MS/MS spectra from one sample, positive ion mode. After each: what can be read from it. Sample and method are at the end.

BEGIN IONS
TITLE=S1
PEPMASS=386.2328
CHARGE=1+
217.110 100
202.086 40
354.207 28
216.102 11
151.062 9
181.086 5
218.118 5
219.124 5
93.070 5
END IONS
Best ion formula, uncertain: C23H32NO4+. tR 7.2 min.
Fragment ions: 93.070 = C7H9+ | 181.086 = C10H13O3+ | 202.086 = C12H12NO2+ | 216.102 = C13H14NO2+ | 217.110 = C13H15NO2+• | 218.118 = C13H16NO2+ | 354.207 = C22H28NO3+ (loss of CH4O)

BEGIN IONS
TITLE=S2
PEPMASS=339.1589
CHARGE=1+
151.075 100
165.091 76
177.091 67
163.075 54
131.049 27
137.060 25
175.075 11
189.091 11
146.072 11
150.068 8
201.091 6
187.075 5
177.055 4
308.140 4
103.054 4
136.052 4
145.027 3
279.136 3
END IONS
Ion formula C21H23O4+; adduct and structure open. tR 7.3 min.
Fragment ions: 131.049 = C9H7O+ | 137.060 = C8H9O2+ | 146.072 = C10H10O+• | 151.075 = C9H11O2+ | 163.075 = C10H11O2+ | 165.091 = C10H13O2+ | 175.075 = C11H11O2+ | 177.055 = C10H9O3+ | 177.091 = C11H13O2+ | 187.075 = C12H11O2+ | 189.091 = C12H13O2+ | 201.091 = C13H13O2+

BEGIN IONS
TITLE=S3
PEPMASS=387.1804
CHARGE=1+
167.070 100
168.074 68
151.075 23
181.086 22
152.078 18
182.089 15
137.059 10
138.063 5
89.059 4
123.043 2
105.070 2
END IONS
Ion formula C22H27O6+; adduct and structure open. tR 7.3 min.
Candidates for C22H26O6 [M+H]+, with the chance of each: Isogingerenone B, COc1cc(CCC=CC(=O)CCc2cc(OC)c(O)c(OC)c2)ccc1O 17% | gingerenone B, COc1cc(CCC(=O)C=CCCc2cc(OC)c(O)c(OC)c2)ccc1O 10% | COc1cc(OC)c(C2OC(c3ccc4c(c3)OCO4)C(C)C2C)c(OC)c1 3% | other 70%
Fragment ions: 137.059 = C8H9O2+ | 151.075 = C9H11O2+ | 167.070 = C9H11O3+ | 181.086 = C10H13O3+

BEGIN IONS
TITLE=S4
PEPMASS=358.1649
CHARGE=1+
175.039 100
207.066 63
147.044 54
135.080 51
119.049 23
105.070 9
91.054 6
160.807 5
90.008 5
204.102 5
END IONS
Ion formula C20H24NO5+; adduct and structure open. tR 7.4 min.
Fragment ions: 91.054 = C7H7+ | 105.070 = C8H9+ | 119.049 = C8H7O+ | 135.080 = C9H11O+ | 147.044 = C9H7O2+ | 175.039 = C10H7O3+ | 204.102 = C12H14NO2+ | 207.066 = C11H11O4+

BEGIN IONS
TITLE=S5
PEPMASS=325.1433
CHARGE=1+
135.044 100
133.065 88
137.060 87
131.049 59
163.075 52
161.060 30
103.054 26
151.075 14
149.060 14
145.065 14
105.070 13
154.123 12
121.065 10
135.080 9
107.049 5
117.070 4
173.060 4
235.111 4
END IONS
Ion formula C20H21O4+; adduct and structure open. tR 7.5 min.
Fragment ions: 103.054 = C8H7+ | 105.070 = C8H9+ | 107.049 = C7H7O+ | 117.070 = C9H9+ | 121.065 = C8H9O+ | 131.049 = C9H7O+ | 133.065 = C9H9O+ | 135.044 = C8H7O2+ | 135.080 = C9H11O+ | 137.060 = C8H9O2+ | 145.065 = C10H9O+ | 149.060 = C9H9O2+ | 151.075 = C9H11O2+ | 161.060 = C10H9O2+ | 163.075 = C10H11O2+ | 173.060 = C11H9O2+

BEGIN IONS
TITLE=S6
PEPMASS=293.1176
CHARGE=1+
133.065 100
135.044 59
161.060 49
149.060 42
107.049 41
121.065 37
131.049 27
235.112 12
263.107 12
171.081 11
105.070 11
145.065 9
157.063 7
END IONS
Ion formula C19H17O3+; adduct and structure open. tR 7.6 min.
Fragment ions: 105.070 = C8H9+ | 107.049 = C7H7O+ | 121.065 = C8H9O+ | 131.049 = C9H7O+ | 133.065 = C9H9O+ | 135.044 = C8H7O2+ | 145.065 = C10H9O+ | 149.060 = C9H9O2+ | 161.060 = C10H9O2+ | 171.081 = C12H11O+ | 235.112 = C17H15O+ (loss of C2H2O2) | 263.107 = C18H15O2+ (loss of CH2O)

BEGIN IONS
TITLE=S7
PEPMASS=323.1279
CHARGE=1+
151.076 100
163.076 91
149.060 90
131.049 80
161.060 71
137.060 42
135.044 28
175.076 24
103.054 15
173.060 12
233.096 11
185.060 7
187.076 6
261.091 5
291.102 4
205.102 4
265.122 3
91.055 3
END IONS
Ion formula C20H19O4+; adduct and structure open. tR 7.7 min.
Fragment ions: 103.054 = C8H7+ | 131.049 = C9H7O+ | 135.044 = C8H7O2+ | 137.060 = C8H9O2+ | 149.060 = C9H9O2+ | 151.076 = C9H11O2+ | 161.060 = C10H9O2+ | 163.076 = C10H11O2+ | 173.060 = C11H9O2+ | 175.076 = C11H11O2+ | 185.060 = C12H9O2+ | 187.076 = C12H11O2+ | 233.096 = C17H13O+ (loss of C3H6O3) | 261.091 = C18H13O2+ (loss of C2H6O2) | 291.102 = C19H15O3+ (loss of CH4O)

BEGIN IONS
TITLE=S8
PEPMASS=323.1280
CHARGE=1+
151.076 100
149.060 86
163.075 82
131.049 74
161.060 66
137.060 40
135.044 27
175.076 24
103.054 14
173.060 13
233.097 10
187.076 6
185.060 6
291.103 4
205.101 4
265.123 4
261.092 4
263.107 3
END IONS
Ion formula C20H19O4+; adduct and structure open. tR 7.7 min.
Fragment ions: 103.054 = C8H7+ | 131.049 = C9H7O+ | 135.044 = C8H7O2+ | 137.060 = C8H9O2+ | 149.060 = C9H9O2+ | 151.076 = C9H11O2+ | 161.060 = C10H9O2+ | 163.075 = C10H11O2+ | 173.060 = C11H9O2+ | 175.076 = C11H11O2+ | 185.060 = C12H9O2+ | 187.076 = C12H11O2+

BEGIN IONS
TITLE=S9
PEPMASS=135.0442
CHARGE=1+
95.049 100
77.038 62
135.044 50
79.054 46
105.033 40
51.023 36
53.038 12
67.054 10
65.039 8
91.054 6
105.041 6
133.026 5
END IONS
Ion formula C8H7O2+; adduct and structure open. tR 7.8 min.
Fragment ions: 51.023 = C4H3+ (loss of C4H4O2) | 53.038 = C4H5+ (loss of C4H2O2) | 65.039 = C5H5+ (loss of C3H2O2) | 77.038 = C6H5+ (loss of C2H2O2) | 79.054 = C6H7+ (loss of C2O2) | 91.054 = C7H7+ (loss of CO2) | 105.033 = C7H5O+ (loss of CH2O) | 135.044 = C8H7O2+ (precursor)

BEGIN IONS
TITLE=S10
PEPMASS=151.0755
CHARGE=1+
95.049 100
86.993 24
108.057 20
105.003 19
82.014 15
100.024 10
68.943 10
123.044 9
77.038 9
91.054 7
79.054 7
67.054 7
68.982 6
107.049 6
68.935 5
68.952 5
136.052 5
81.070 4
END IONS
Ion formula C9H11O2+; adduct and structure open. tR 7.8 min.
Fragment ions: 67.054 = C5H7+ (loss of C4H4O2) | 77.038 = C6H5+ (loss of C3H6O2) | 79.054 = C6H7+ (loss of C3H4O2) | 91.054 = C7H7+ (loss of C2H4O2) | 95.049 = C6H7O+ (loss of C3H4O) | 107.049 = C7H7O+ (loss of C2H4O) | 108.057 = C7H8O+• | 123.044 = C7H7O2+ (loss of C2H4)

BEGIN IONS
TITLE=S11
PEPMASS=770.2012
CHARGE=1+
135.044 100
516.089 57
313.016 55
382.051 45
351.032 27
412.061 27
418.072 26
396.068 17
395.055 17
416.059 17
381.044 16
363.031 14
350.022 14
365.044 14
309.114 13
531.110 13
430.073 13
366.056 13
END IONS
Unknown. tR 7.8 min.

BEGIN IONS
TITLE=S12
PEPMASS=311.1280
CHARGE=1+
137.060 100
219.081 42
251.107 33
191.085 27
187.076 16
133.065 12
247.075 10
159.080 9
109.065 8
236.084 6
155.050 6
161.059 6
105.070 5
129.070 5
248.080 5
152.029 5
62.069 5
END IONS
Ion formula C19H19O4+; adduct and structure open. tR 8.0 min.
Candidates for C19H20O5 [M+H-H2O]+, with the chance of each: COc1cc(C2COc3c(OC)cc(C=CCO)cc32)ccc1O 8% | COc1cc(C2Oc3ccc(C=CCO)cc3C2OC)ccc1O 3% | other 89%
Fragment ions: 105.070 = C8H9+ | 109.065 = C7H9O+ | 129.070 = C10H9+ | 133.065 = C9H9O+ | 137.060 = C8H9O2+ | 159.080 = C11H11O+ | 161.059 = C10H9O2+ | 187.076 = C12H11O2+ | 191.085 = C15H11+ | 247.075 = C17H11O2+ (loss of C2H8O2) | 251.107 = C17H15O2+ (loss of C2H4O2)

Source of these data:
Organism: Piper
Mass spectrometer: Orbitrap ID-X
Preparation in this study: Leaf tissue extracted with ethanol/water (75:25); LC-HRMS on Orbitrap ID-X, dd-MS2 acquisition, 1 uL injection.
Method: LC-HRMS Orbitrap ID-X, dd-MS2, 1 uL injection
Extract: ethanol/water 75:25
Material: leaf
Title: Piper Plants LC-HRMS Screening
Accession: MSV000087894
